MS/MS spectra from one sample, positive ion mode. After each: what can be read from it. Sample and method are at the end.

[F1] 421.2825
80.050  68 C5H6N+; 81.070  40 C6H9+; 91.054  48 C7H7+; 93.070  45 C7H9+; 94.065  344 C6H8N+; 95.085  34 C7H11+; 96.081  38 C6H10N+; 105.070  44 C8H9+; 107.085  31 C8H11+; 119.086  72 C9H11+; 121.101  34 C9H13+; 133.101  36 C10H13+; 142.027  108 C2H9NO4P+; 245.226  62 C18H29+; 262.253  1000 C18H32N+; 280.263  106 C18H34NO+; 360.230  39 C18H35NO4P+ loss of C2H7NO; 386.246  31 C20H37NO4P+ loss of H2O + NH3
Call: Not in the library, but it fragments like Sphingosyl PE (d18:1) (CCCCCCCCCCCCCC=CC(O)C(N)COP(=O)([O-])OCC[NH3+]) offset by -2.0157 = -H2. 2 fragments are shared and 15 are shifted. So [M+H]+ of C20H41N2O5P. Treat the relationship as a lead only. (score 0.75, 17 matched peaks). Observed at 523 s.

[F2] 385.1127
189.091  528 C12H13O2+; 215.107  450 C14H15O2+; 229.086  547 C14H13O3+; 231.101  543 C14H15O3+; 247.095  459; 257.081  651 C15H13O4+; 261.076  455 C14H13O5+; 275.092  768 C15H15O5+; 303.087  954 C16H15O6+ loss of CH6O4; 303.124  452; 321.098  909; 339.108  505 C16H19O8+ loss of CH2O2; 340.139  956; 349.091  1000 C17H17O8+ loss of 2 H2O; 350.127  583; 367.103  994 C17H19O9+ loss of H2O; 367.157  571; 368.139  809
Call: The ion is C17H21O10+. Observed at 146 s.

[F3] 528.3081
79.054  91 C6H7+; 81.070  116 C6H9+; 91.054  155 C7H7+; 93.070  145 C7H9+; 95.086  92 C7H11+; 105.070  87 C8H9+; 107.086  66 C8H11+; 109.101  39; 117.070  46 C9H9+; 119.086  102 C9H11+; 121.101  55 C9H13+; 129.070  28; 131.086  55 C10H11+; 133.101  62 C10H13+; 145.101  57 C11H13+; 147.117  29; 171.117  26; 387.290  1000 C25H39O3+
Call: lysophosphatidylethanolamine; LPE 22:5; C27H46NO7P; [M+H]+. Observed at 612 s.

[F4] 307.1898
95.086  140 C7H11+; 107.086  108 C8H11+; 119.086  170 C9H11+; 121.101  135 C9H13+; 133.101  135 C10H13+; 135.117  115 C10H15+; 145.102  132 C11H13+; 159.117  172 C12H15+; 173.133  139 C13H17+; 177.127  108 C12H17O+; 229.158  123 C16H21O+ loss of C2H6O3; 231.138  150; 243.175  126 C17H23O+ loss of CH2O2 + H2O; 247.169  200 C16H23O2+ loss of C2H4O2; 261.185  175 C17H25O2+ loss of CH2O2; 271.170  169 C18H23O2+ loss of 2 H2O; 289.180  436 C18H25O3+ loss of H2O; 307.189  1000 C18H27O4+ (precursor)
Call: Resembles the [M+H-H2O]+ spectrum of 12,15-dihydroxy-7-methyl-8-oxabicyclo[11.3.0]hexadeca-2,10-dien-9-one (CC1CCCC=CC2CC(O)CC2C(O)C=CC(=O)O1, m/z 263.1642); the precursor differs by +C2H4O. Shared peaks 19, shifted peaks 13. Ion formula C18H27O4+. The formula is firmer than the structure. Observed at 561 s.

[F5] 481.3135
84.992  27 C3HO3+; 109.102  48 C8H13+; 133.065  34 C9H9O+; 169.014  39 C7H5O5+; 219.076  34; 311.901  36; 350.889  36; 365.266  119 C20H38NaO4+; 368.146  34; 402.924  37; 421.292  388 C23H42NaO5+ loss of C2H4O2; 478.423  40; 481.313  1000 C25H46NaO7+ (precursor)
Call: Ion C25H46NaO7+, likely [M+Na]+ of C25H46O7; structure open. Observed at 669 s.

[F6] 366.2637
81.070  80 C6H9+; 85.029  1000 C4H5O2+; 93.070  79 C7H9+; 95.085  132 C7H11+; 107.086  88 C8H11+; 109.101  91 C8H13+; 121.101  124 C9H13+; 145.102  67 C11H13+; 173.133  70 C13H17+; 285.185  75 C19H25O2+ loss of C2H11NO2; 303.196  97 C19H27O3+ loss of C2H9NO; 313.180  70; 331.154  66; 331.190  144; 343.112  79; 349.164  78; 349.202  140; 366.265  597 C21H36NO4+ (precursor)
Call: The ion is C21H36NO4+. Observed at 526 s.

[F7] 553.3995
89.872  25; 98.096  44 C6H12N+; 169.101  38 C13H13+; 208.170  36 C13H22NO+; 501.428  33; 535.390  111 C34H51N2O3+ loss of H2O; 553.400  1000 C34H53N2O4+ (precursor)
Call: The ion is C34H53N2O4+. Observed at 561 s.
Possible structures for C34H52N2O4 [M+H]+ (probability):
CCCCCCOc1ccc(C(CCCCCCCCC(=NO)c2ccc(OCCCCCC)cc2)=NO)cc1: 0.26
CCCCCCCc1ccc(O)c(C(CCCCCCC(=NO)c2cc(CCCCCCC)ccc2O)=NO)c1: 0.03
not listed: 0.71

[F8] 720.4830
91.054  21 C7H7+; 95.049  21 C6H7O+; 95.085  21 C7H11+; 105.070  20 C8H9+; 111.080  21 C7H11O+; 119.085  26 C9H11+; 122.097  22 C8H12N+; 135.117  21 C10H15+; 164.144  437 C11H18N+; 177.151  25; 204.175  22 C14H22N+; 206.190  29 C14H24N+; 237.127  34 C17H17O+; 354.277  30; 372.290  50 C24H38NO2+; 684.464  38 C44H62NO5+ loss of 2 H2O; 702.472  198 C44H64NO6+ loss of H2O; 720.484  1000 C44H66NO7+ (precursor)
Call: Ion C44H66NO7+, likely [M+H]+ of C44H65NO7; structure open. Observed at 505 s.
Possible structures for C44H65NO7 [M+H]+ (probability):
C=C1CCCC2=NCC(C)C(C)CC23CCC(C2(C)C=C(C)C(=O)O2)=C(C)C3C=C(C)C(O)CC2OC3(CCC4(OC(CCC4(C)O)C1)O3)CC2C: 0.48
not listed: 0.52

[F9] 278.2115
91.054  34; 99.044  323 C5H7O2+; 105.070  34; 125.060  41 C7H9O2+; 133.101  23; 141.091  29; 147.117  22; 149.060  109 C9H9O2+; 150.068  876 C9H10O2+•; 151.075  56 C9H11O2+; 153.091  30; 219.138  1000 C14H19O2+ loss of C3H9N; 278.211  186 C17H28NO2+ (precursor)
Call: Ion C17H28NO2+, likely [M]+ of C17H28NO2; structure open. Observed at 493 s.

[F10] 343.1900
81.070  87 C6H9+; 93.070  95 C7H9+; 95.016  107; 95.086  144 C7H11+; 107.085  84 C8H11+; 109.101  116 C8H13+; 119.086  110 C9H11+; 121.101  77 C9H13+; 133.101  85 C10H13+; 157.101  96 C12H13+; 183.117  79 C14H15+; 283.170  141 C19H23O2+ loss of C2H4O2; 297.185  155 C20H25O2+ loss of CH2O2; 325.144  84; 325.180  226 C21H25O3+ loss of H2O; 325.216  95; 325.256  89; 343.189  1000 C21H27O4+ (precursor)
Call: The ion is C21H27O4+. Observed at 570 s.

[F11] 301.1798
95.085  224 C7H11+; 107.086  274 C8H11+; 109.101  180 C8H13+; 119.086  186 C9H11+; 121.101  203 C9H13+; 133.102  171 C10H13+; 145.101  192 C11H13+; 147.117  258 C11H15+; 157.102  182 C12H13+; 159.117  242 C12H15+; 171.117  165 C13H15+; 173.133  143 C13H17+; 183.117  209 C14H15+; 197.132  278 C15H17+; 199.112  178 C14H15O+; 255.174  335 C18H23O+ loss of CH2O2; 283.169  400 C19H23O2+ loss of H2O; 301.180  1000 C19H25O3+ (precursor)
Call: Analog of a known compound (CC1=C2CCC(C)C3(COC(c4ccoc4)C3=O)C2CC(=O)C1); mass difference -13.9793, +H2 -O. 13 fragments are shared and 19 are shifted. Ion C19H25O3+, neutral C19H24O3. The link is tentative. Observed at 570 s.

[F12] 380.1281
107.049  317 C7H7O+; 258.092  25; 274.086  55 C18H12NO2+; 286.086  1000 C19H12NO2+ loss of C6H6O; 339.156  20; 362.117  95 C25H16NO2+ loss of H2O; 380.128  218 C25H18NO3+ (precursor)
Call: Ion C25H18NO3+, likely [M+H]+ of C25H17NO3; structure open. Observed at 542 s.

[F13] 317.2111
81.070  226 C6H9+; 93.070  220 C7H9+; 95.085  297 C7H11+; 99.044  195; 105.070  202 C8H9+; 107.085  573 C8H11+; 109.101  220 C8H13+; 119.085  319 C9H11+; 121.101  279 C9H13+; 123.117  254 C9H15+; 133.101  285 C10H13+; 135.080  1000 C9H11O+; 149.096  192 C10H13O+; 201.127  215 C14H17O+; 227.143  310; 245.154  258; 299.201  449 C20H27O2+ loss of H2O; 317.211  976 C20H29O3+ (precursor)
Call: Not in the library, but it fragments like 5-(1,2,4a,5-tetramethyl-7-oxo-3,4,8,8a-tetrahydro-2H-naphthalen-1-yl)-3-methylpentanoic acid (CC1=CC(=O)CC2C1(C)CCC(C)C2(C)CCC(C)CC(=O)O) offset by -4.0313 = -H4. 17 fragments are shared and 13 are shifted. Ion C20H29O3+, neutral C20H28O3. The scaffold is a hypothesis. Observed at 605 s.

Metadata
Source given for the study: environmental samples
Mass spectrometer: Q Exactive
Method: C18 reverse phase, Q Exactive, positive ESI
Latitude and longitude as deposited: 18.50 N, 108.50 W
Extract: solid phase extraction (PPL), methanol
Material: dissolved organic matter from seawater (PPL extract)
Project: Lab ETNP 2017 and 2018
